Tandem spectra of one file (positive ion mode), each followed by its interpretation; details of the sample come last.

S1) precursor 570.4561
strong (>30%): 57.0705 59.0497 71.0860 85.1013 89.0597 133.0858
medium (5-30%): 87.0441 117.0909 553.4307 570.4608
Ion C29H64NO9+, likely [M+NH4]+ of C29H60O9; structure open. Estimated probability 0.96. RT = 14.4 min CE 30.
Possible structures for C29H60O9 [M+NH4]+ (probability): CCCCCCCCCCOCC(C)OCC(C)OCC(C)OCCOCCOCCOCCOCCO (in silico) 0.21; other 0.79
Peak assignments: 57.0705: C4H9+; 59.0497: C3H7O+; 71.0860: C5H11+; 85.1013: C6H13+; 87.0441: C4H7O2+; 89.0597: C4H9O2+; 117.0909: C6H13O2+; 133.0858: C6H13O3+; 553.4307: C29H61O9+ (NH3 lost); 570.4608: C29H64NO9+ (precursor)

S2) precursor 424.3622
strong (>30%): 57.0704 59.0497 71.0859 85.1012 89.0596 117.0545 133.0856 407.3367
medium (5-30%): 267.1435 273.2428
Ion C22H50NO6+, likely [M+NH4]+ of C22H46O6; structure open. Class: Organooxygen compounds. Estimated probability 0.93. RT = 14.1 min CE 30.
Peak assignments: 57.0704: C4H9+; 59.0497: C3H7O+; 71.0859: C5H11+; 85.1012: C6H13+; 117.0545: C5H9O3+; 407.3367: C22H47O6+ (NH3 lost)

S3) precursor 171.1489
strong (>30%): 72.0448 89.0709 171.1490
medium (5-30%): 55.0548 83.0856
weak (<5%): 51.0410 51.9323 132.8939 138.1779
Ion C9H19N2O+, likely [M+H]+ of C9H18N2O; structure open. Estimated probability 0.90. RT = 14.4 min CE 30.
Possible structures for C9H18N2O [M+H]+ (probability): 3-Cyclohexyl-1,1-dimethylurea, CN(C)C(=O)NC1CCCCC1 0.28; other 0.72
Peak assignments: 55.0548: C4H7+; 72.0448: C3H6NO+ (C6H13N lost); 83.0856: C6H11+ (C3H8N2O lost); 89.0709: C3H9N2O+ (C6H10 lost); 171.1490: C9H19N2O+ (precursor)

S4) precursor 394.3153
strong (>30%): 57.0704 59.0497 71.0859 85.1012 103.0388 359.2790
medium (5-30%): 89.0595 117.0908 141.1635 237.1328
Ion C20H44NO6+, likely [M+NH4]+ of C20H40O6; structure open. Estimated probability 0.94. RT = 14.2 min CE 30.
Peak assignments: 57.0704: C4H9+; 59.0497: C3H7O+; 71.0859: C5H11+; 85.1012: C6H13+; 89.0595: C4H9O2+; 103.0388: C4H7O3+; 117.0908: C6H13O2+; 141.1635: C10H21+; 237.1328: C10H21O6+; 359.2790: C20H39O5+ (H2O + NH3 lost)

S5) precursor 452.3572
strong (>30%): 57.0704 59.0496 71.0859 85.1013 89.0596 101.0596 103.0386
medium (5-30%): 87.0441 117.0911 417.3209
Ion C23H50NO7+, likely [M+NH4]+ of C23H46O7; structure open. Estimated probability 0.90. RT = 14.5 min CE 30.
Peak assignments: 57.0704: C4H9+; 59.0496: C3H7O+; 71.0859: C5H11+; 85.1013: C6H13+; 87.0441: C4H7O2+; 89.0596: C4H9O2+; 101.0596: C5H9O2+; 103.0386: C4H7O3+; 117.0911: C6H13O2+; 417.3209: C23H45O6+ (H2O + NH3 lost)

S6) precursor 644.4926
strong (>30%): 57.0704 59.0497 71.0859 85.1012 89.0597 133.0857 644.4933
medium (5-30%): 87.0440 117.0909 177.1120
Ion C32H70NO11+, likely [M+NH4]+ of C32H66O11; structure open. Class: Organooxygen compounds. Estimated probability 0.84. RT = 14.2 min CE 30.
Possible structures for C32H66O11 [M+NH4]+ (probability): CCCCCCCCCCOCC(C)OCC(C)OCCOCCOCCOCCOCCOCCOCCOCCO (in silico) 0.18; CCCCCCCCCCCCOCCOCCOCCOCCOCCOCCOCCOCCOCCOCCO 0.05; other 0.77
Peak assignments: 57.0704: C4H9+; 59.0497: C3H7O+; 71.0859: C5H11+; 85.1012: C6H13+; 87.0440: C4H7O2+; 89.0597: C4H9O2+; 117.0909: C6H13O2+; 133.0857: C6H13O3+; 177.1120: C8H17O4+; 644.4933: C32H70NO11+ (precursor)

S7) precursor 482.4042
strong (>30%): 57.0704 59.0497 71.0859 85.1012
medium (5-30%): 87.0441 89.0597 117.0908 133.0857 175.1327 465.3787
Ion C25H56NO7+, likely [M+NH4]+ of C25H52O7; structure open. Estimated probability 0.97. RT = 14.5 min CE 30.
Possible structures for C25H52O7 [M+NH4]+ (probability): CCCCCCCCCCOCC(C)OCC(C)OCC(C)OCCOCCOCCO (in silico) 0.21; CCCCCCCCCCCCCOCCOCCOCCOCCOCCOCCO 0.03; other 0.76
Peak assignments: 57.0704: C4H9+; 59.0497: C3H7O+; 71.0859: C5H11+; 85.1012: C6H13+; 87.0441: C4H7O2+; 117.0908: C6H13O2+; 175.1327: C9H19O3+; 465.3787: C25H53O7+ (NH3 lost)

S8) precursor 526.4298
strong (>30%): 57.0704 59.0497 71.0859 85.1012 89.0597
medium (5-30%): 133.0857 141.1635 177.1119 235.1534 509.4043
Ion C27H60NO8+, likely [M+NH4]+ of C27H56O8; structure open. Class: Organooxygen compounds. Estimated probability 0.93. RT = 14.4 min CE 30.
Possible structures for C27H56O8 [M+NH4]+ (probability): CCCCCCCCCCOCC(C)OCC(C)OCC(C)OCCOCCOCCOCCO (in silico) 0.18; other 0.82
Peak assignments: 57.0704: C4H9+; 59.0497: C3H7O+; 71.0859: C5H11+; 85.1012: C6H13+; 141.1635: C10H21+; 235.1534: C11H23O5+; 509.4043: C27H57O8+ (NH3 lost)

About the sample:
Acquired on: Thermo Scientific Q Exactive Plus
